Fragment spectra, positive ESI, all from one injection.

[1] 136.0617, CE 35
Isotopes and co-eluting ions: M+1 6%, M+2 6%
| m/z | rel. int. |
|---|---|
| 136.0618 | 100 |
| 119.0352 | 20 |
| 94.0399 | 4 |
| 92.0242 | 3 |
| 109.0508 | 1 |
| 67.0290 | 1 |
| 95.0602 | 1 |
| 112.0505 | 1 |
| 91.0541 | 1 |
[M+H]+ of Adenine (C5H5N5); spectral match. Nc1ncnc2[nH]cnc12. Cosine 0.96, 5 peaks. Observed at 6.0 min.
Assigned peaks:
136.0618: C5H6N5+ precursor
119.0352: C5H3N4+
109.0508: C4H5N4+
94.0399: C4H4N3+
92.0242: C4H2N3+
67.0290: C3H3N2+

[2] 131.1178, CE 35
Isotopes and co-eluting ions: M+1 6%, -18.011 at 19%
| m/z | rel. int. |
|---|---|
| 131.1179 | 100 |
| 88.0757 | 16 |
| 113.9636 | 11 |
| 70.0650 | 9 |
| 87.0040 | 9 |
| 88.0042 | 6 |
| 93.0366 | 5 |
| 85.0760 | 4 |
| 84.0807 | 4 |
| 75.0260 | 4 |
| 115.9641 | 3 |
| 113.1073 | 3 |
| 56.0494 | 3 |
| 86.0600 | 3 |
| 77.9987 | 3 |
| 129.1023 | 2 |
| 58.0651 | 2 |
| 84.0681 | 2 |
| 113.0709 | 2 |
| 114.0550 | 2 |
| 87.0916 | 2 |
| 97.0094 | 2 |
The ion is C6H15N2O+. Likely class: Diazinanes. Possibly formed in the source. Observed at 6.0 min.
Assigned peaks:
131.1179: C6H15N2O+ precursor
113.1073: C6H13N2+
88.0757: C4H10NO+
87.0916: C4H11N2+
86.0600: C4H8NO+
85.0760: C4H9N2+
84.0807: C5H10N+
70.0650: C4H8N+
58.0651: C3H8N+
56.0494: C3H6N+

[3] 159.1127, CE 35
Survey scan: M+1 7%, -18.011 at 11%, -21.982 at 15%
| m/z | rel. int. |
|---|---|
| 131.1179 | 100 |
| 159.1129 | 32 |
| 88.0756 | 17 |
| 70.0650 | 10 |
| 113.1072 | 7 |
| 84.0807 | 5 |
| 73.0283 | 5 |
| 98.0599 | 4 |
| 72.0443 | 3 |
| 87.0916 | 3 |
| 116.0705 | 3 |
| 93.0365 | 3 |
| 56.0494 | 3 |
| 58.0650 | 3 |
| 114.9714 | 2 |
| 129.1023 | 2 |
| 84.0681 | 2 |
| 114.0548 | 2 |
The ion is C7H15N2O2+. Likely class: Diazinanes. Observed at 6.1 min.
Assigned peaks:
159.1129: C7H15N2O2+ precursor
131.1179: C6H15N2O+
113.1072: C6H13N2+
98.0599: C5H8NO+
88.0756: C4H10NO+
84.0807: C5H10N+
73.0283: C3H5O2+
70.0650: C4H8N+

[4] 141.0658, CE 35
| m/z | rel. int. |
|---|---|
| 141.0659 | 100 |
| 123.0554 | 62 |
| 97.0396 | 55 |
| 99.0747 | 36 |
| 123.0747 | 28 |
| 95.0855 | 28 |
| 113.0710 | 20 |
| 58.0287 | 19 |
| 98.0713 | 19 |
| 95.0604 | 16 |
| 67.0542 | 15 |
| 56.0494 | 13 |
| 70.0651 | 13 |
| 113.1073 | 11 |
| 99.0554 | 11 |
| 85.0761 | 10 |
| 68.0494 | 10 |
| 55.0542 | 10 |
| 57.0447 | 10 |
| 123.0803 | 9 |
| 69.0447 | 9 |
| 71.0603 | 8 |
The ion is C6H9N2O2+. Observed at 6.0 min.
Assigned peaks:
141.0659: C6H9N2O2+ precursor
123.0554: C6H7N2O+
113.0710: C5H9N2O+
99.0554: C4H7N2O+
97.0396: C4H5N2O+
95.0604: C5H7N2+
85.0761: C4H9N2+
71.0603: C3H7N2+
70.0651: C4H8N+
69.0447: C3H5N2+
68.0494: C4H6N+
67.0542: C5H7+
58.0287: C2H4NO+
57.0447: C2H5N2+
56.0494: C3H6N+
55.0542: C4H7+

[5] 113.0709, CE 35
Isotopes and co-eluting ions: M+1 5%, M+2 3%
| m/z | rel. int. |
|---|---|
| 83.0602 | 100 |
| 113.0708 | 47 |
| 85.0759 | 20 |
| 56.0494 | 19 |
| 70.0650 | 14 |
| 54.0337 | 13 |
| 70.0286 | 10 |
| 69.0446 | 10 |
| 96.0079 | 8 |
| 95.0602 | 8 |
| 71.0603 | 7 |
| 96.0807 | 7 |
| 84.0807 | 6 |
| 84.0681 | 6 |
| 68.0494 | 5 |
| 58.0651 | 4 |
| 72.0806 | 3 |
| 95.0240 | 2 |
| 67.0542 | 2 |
The ion is C5H9N2O+. Observed at 6.0 min.
Assigned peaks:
113.0708: C5H9N2O+ precursor
95.0602: C5H7N2+
85.0759: C4H9N2+
83.0602: C4H7N2+
71.0603: C3H7N2+
70.0650: C4H8N+
70.0286: C3H4NO+
69.0446: C3H5N2+
68.0494: C4H6N+
56.0494: C3H6N+
54.0337: C3H4N+

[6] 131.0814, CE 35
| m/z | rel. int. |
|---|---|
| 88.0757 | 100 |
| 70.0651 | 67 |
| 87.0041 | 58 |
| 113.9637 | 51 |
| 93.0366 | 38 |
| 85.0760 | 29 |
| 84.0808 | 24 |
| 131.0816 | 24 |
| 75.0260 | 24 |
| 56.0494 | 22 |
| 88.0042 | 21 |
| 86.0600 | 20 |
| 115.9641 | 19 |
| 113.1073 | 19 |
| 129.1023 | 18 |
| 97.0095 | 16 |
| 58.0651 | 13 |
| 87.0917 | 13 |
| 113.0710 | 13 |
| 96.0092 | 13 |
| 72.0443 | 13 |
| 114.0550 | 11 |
Ion C5H11N2O2+, likely [M+H]+ of C5H10N2O2; structure open. Observed at 6.0 min.
Assigned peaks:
131.0816: C5H11N2O2+ precursor
114.0550: C5H8NO2+
113.0710: C5H9N2O+
88.0757: C4H10NO+
87.0917: C4H11N2+
86.0600: C4H8NO+
85.0760: C4H9N2+
72.0443: C3H6NO+
70.0651: C4H8N+
58.0651: C3H8N+
56.0494: C3H6N+

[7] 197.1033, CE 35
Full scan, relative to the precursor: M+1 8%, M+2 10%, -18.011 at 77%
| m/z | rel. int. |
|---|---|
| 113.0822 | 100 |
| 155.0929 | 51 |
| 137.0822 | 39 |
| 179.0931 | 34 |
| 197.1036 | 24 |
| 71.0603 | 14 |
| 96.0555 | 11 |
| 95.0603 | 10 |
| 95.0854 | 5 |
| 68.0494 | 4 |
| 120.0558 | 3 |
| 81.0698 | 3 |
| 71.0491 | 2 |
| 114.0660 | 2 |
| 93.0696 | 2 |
Ion C8H13N4O2+, likely [M+H]+ of C8H12N4O2; structure open. Observed at 6.0 min.
Assigned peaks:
197.1036: C8H13N4O2+ precursor
179.0931: C8H11N4O+
155.0929: C6H11N4O+
137.0822: C6H9N4+
113.0822: C4H9N4+
96.0555: C4H6N3+
95.0603: C5H7N2+
71.0603: C3H7N2+

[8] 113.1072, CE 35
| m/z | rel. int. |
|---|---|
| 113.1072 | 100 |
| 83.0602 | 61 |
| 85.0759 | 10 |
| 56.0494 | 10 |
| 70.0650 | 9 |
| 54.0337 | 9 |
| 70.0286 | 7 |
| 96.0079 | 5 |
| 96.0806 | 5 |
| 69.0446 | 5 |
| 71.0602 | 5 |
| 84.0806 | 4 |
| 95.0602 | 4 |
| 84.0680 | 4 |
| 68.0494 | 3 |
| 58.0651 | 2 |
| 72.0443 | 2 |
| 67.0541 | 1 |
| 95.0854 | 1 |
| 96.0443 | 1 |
Ion C6H13N2+, likely [M+H]+ of C6H12N2; structure open. Observed at 6.0 min.
Assigned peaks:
113.1072: C6H13N2+ precursor
96.0806: C6H10N+
85.0759: C4H9N2+
84.0806: C5H10N+
83.0602: C4H7N2+
71.0602: C3H7N2+
70.0650: C4H8N+
69.0446: C3H5N2+
68.0494: C4H6N+
56.0494: C3H6N+
54.0337: C3H4N+

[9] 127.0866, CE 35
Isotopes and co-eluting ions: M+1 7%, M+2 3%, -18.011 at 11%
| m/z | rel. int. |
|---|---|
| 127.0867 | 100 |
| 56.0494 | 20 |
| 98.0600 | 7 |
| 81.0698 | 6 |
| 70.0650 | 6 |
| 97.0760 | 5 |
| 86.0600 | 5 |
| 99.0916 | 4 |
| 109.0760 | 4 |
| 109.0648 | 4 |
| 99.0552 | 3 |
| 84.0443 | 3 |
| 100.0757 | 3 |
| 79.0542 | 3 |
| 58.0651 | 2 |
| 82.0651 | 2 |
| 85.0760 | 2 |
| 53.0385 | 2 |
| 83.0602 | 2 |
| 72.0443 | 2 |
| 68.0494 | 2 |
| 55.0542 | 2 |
The ion is C6H11N2O+. Observed at 6.0 min.
Assigned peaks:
127.0867: C6H11N2O+ precursor
109.0760: C6H9N2+
100.0757: C5H10NO+
99.0916: C5H11N2+
99.0552: C4H7N2O+
98.0600: C5H8NO+
97.0760: C5H9N2+
86.0600: C4H8NO+
85.0760: C4H9N2+
84.0443: C4H6NO+
83.0602: C4H7N2+
82.0651: C5H8N+
72.0443: C3H6NO+
70.0650: C4H8N+
68.0494: C4H6N+
58.0651: C3H8N+
56.0494: C3H6N+
55.0542: C4H7+
53.0385: C4H5+

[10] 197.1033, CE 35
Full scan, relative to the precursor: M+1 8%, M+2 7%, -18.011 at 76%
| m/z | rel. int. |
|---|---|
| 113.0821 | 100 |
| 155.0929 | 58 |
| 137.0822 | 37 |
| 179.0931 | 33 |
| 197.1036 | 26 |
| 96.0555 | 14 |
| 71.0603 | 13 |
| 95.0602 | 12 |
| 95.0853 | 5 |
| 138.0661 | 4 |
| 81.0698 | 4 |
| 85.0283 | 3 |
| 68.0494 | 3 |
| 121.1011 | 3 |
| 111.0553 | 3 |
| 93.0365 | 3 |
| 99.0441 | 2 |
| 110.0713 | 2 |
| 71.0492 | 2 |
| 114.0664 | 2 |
Ion C8H13N4O2+, likely [M+H]+ of C8H12N4O2; structure open. Observed at 6.1 min.
Assigned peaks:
197.1036: C8H13N4O2+ precursor
179.0931: C8H11N4O+
155.0929: C6H11N4O+
138.0661: C6H8N3O+
137.0822: C6H9N4+
113.0821: C4H9N4+
96.0555: C4H6N3+
95.0602: C5H7N2+
71.0603: C3H7N2+

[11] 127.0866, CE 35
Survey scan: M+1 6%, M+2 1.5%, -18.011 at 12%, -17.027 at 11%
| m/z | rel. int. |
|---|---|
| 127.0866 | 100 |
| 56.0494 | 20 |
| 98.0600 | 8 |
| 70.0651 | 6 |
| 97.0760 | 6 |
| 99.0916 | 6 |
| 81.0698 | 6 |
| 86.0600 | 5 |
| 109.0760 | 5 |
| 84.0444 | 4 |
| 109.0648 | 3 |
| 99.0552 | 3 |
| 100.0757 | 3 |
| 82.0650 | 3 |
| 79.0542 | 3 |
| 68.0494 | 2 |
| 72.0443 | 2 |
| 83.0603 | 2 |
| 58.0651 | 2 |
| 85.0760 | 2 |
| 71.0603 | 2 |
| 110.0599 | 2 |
The ion is C6H11N2O+. Observed at 6.1 min.
Assigned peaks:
127.0866: C6H11N2O+ precursor
110.0599: C6H8NO+
109.0760: C6H9N2+
100.0757: C5H10NO+
99.0916: C5H11N2+
99.0552: C4H7N2O+
98.0600: C5H8NO+
97.0760: C5H9N2+
86.0600: C4H8NO+
85.0760: C4H9N2+
84.0444: C4H6NO+
83.0603: C4H7N2+
82.0650: C5H8N+
72.0443: C3H6NO+
71.0603: C3H7N2+
70.0651: C4H8N+
68.0494: C4H6N+
58.0651: C3H8N+
56.0494: C3H6N+

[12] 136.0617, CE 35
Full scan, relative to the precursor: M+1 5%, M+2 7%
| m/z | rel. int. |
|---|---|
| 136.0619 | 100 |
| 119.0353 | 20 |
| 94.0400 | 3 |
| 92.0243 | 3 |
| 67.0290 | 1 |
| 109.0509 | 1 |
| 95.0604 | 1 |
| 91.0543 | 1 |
Level 2: Adenine | C5H5N5 | [M+H]+ | Nc1ncnc2[nH]cnc12. Compound class: Organoheterocyclic compounds / Imidazopyrimidines. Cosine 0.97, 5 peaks. Observed at 6.0 min.
Assigned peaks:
136.0619: C5H6N5+ precursor
119.0353: C5H3N4+
109.0509: C4H5N4+
94.0400: C4H4N3+
92.0243: C4H2N3+
67.0290: C3H3N2+

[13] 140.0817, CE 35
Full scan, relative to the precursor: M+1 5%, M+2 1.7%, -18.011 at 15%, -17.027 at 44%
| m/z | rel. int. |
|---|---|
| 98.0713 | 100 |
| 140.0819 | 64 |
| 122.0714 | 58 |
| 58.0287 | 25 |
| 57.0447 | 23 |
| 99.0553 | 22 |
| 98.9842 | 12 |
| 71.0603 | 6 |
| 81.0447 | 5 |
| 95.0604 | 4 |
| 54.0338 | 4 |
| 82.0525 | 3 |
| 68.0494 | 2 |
The ion is C6H10N3O+. Observed at 6.0 min.
Assigned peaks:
140.0819: C6H10N3O+ precursor
122.0714: C6H8N3+
99.0553: C4H7N2O+
98.0713: C4H8N3+
95.0604: C5H7N2+
81.0447: C4H5N2+
71.0603: C3H7N2+
58.0287: C2H4NO+
57.0447: C2H5N2+

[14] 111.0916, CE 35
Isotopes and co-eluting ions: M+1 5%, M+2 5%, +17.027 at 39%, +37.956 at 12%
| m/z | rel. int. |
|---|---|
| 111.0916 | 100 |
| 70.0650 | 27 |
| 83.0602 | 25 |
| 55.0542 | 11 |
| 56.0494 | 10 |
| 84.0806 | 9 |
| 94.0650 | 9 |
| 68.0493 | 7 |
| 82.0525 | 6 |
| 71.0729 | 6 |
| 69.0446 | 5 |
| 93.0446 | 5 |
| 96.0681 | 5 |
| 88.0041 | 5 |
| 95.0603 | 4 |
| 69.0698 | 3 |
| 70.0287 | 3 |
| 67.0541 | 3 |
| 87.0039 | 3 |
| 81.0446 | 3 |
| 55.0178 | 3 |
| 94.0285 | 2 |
The ion is C6H11N2+. Observed at 6.1 min.
Assigned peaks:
111.0916: C6H11N2+ precursor
95.0603: C5H7N2+
94.0650: C6H8N+
84.0806: C5H10N+
83.0602: C4H7N2+
81.0446: C4H5N2+
70.0650: C4H8N+
69.0698: C5H9+
69.0446: C3H5N2+
68.0493: C4H6N+
67.0541: C5H7+
56.0494: C3H6N+
55.0542: C4H7+

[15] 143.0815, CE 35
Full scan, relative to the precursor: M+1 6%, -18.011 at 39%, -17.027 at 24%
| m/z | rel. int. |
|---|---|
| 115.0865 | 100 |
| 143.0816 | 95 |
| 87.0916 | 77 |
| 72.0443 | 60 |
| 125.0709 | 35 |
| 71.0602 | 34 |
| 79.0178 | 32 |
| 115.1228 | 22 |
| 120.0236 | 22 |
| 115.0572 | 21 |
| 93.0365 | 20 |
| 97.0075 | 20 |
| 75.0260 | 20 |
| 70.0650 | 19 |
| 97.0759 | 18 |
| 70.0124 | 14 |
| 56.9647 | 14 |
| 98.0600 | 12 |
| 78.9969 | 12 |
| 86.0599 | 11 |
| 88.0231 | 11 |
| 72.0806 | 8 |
The ion is C6H11N2O2+. Observed at 6.0 min.
Assigned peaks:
143.0816: C6H11N2O2+ precursor
125.0709: C6H9N2O+
115.0865: C5H11N2O+
98.0600: C5H8NO+
97.0759: C5H9N2+
87.0916: C4H11N2+
86.0599: C4H8NO+
79.0178: C5H3O+
72.0806: C4H10N+
72.0443: C3H6NO+
71.0602: C3H7N2+
70.0650: C4H8N+

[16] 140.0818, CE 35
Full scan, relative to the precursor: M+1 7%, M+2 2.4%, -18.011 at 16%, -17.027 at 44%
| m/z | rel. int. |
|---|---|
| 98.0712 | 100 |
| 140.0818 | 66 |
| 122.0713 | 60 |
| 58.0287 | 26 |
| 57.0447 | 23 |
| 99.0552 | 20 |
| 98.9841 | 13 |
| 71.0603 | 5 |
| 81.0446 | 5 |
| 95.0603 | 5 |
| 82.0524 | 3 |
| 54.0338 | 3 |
The ion is C6H10N3O+. Observed at 6.1 min.
Assigned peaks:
140.0818: C6H10N3O+ precursor
122.0713: C6H8N3+
99.0552: C4H7N2O+
98.0712: C4H8N3+
95.0603: C5H7N2+
81.0446: C4H5N2+
71.0603: C3H7N2+
58.0287: C2H4NO+
57.0447: C2H5N2+

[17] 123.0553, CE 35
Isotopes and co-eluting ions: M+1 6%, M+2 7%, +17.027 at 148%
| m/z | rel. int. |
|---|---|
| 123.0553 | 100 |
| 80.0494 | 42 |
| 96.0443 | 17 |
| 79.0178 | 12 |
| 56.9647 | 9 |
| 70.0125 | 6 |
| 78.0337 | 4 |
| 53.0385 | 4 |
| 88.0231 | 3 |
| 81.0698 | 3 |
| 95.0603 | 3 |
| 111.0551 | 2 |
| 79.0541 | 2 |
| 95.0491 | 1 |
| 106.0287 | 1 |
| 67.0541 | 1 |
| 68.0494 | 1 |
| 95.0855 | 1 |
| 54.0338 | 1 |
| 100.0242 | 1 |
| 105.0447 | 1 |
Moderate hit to Nicotinamide, c1(C(N)=O)cccnc1; C6H6N2O as [M+H]+. The formula is firmer than the structure. The spectrum does not separate it from Isonicotinamide (NC(=O)c1ccncc1). Class: Organoheterocyclic compounds / Pyridines and derivatives. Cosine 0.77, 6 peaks. Observed at 6.1 min.
Assigned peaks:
123.0553: C6H7N2O+ precursor
106.0287: C6H4NO+
105.0447: C6H5N2+
96.0443: C5H6NO+
80.0494: C5H6N+
78.0337: C5H4N+
68.0494: C4H6N+
53.0385: C4H5+

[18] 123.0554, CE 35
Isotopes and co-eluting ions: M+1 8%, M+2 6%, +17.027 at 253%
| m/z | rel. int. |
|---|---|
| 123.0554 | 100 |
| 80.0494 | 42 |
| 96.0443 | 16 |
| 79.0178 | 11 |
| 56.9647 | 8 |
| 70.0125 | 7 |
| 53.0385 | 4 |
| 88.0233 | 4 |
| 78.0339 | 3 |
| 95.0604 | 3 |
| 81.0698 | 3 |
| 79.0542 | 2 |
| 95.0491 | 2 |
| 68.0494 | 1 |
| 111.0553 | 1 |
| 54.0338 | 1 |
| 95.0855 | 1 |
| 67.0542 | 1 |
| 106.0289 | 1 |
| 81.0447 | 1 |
Level 3: C6H6N2O | [M+H]+ | Nicotinamide or isomer | NC(=O)c1cccnc1 The isomer Isonicotinamide (NC(=O)c1ccncc1) fits about as well. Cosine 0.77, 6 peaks. Observed at 6.0 min.
Assigned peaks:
123.0554: C6H7N2O+ precursor
106.0289: C6H4NO+
96.0443: C5H6NO+
80.0494: C5H6N+
78.0339: C5H4N+
68.0494: C4H6N+
53.0385: C4H5+

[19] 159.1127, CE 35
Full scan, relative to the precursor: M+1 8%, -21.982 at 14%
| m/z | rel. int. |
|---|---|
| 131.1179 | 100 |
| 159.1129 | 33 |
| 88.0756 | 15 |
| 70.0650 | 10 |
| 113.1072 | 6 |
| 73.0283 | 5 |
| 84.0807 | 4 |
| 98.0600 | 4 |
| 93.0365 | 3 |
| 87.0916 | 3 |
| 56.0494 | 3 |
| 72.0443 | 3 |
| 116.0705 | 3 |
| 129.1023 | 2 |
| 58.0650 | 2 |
The ion is C7H15N2O2+. Likely class: Diazinanes. Observed at 6.0 min.
Assigned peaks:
159.1129: C7H15N2O2+ precursor
131.1179: C6H15N2O+
113.1072: C6H13N2+
98.0600: C5H8NO+
88.0756: C4H10NO+
84.0807: C5H10N+
73.0283: C3H5O2+
70.0650: C4H8N+

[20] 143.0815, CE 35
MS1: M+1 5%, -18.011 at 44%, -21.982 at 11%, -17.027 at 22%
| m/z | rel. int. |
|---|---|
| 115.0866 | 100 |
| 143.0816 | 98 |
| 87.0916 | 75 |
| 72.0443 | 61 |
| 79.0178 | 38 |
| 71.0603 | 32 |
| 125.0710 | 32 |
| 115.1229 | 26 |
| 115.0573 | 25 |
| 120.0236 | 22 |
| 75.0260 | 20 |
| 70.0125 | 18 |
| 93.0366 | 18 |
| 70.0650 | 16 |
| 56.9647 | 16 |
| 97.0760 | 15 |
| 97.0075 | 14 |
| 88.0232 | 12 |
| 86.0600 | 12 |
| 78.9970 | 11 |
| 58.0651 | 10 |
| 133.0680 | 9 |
The ion is C6H11N2O2+. Observed at 6.1 min.
Assigned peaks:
143.0816: C6H11N2O2+ precursor
125.0710: C6H9N2O+
115.0866: C5H11N2O+
97.0760: C5H9N2+
87.0916: C4H11N2+
86.0600: C4H8NO+
79.0178: C5H3O+
72.0443: C3H6NO+
71.0603: C3H7N2+
70.0650: C4H8N+
58.0651: C3H8N+

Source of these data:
Organism: Homo sapiens
Mass spectrometer: Thermo Orbitrap Fusion Lumos Tribrid
Method: reversed-phase positive mode
Material: pre-infusion CD19 CAR-T cells
Clinical group: leukemia
Sample: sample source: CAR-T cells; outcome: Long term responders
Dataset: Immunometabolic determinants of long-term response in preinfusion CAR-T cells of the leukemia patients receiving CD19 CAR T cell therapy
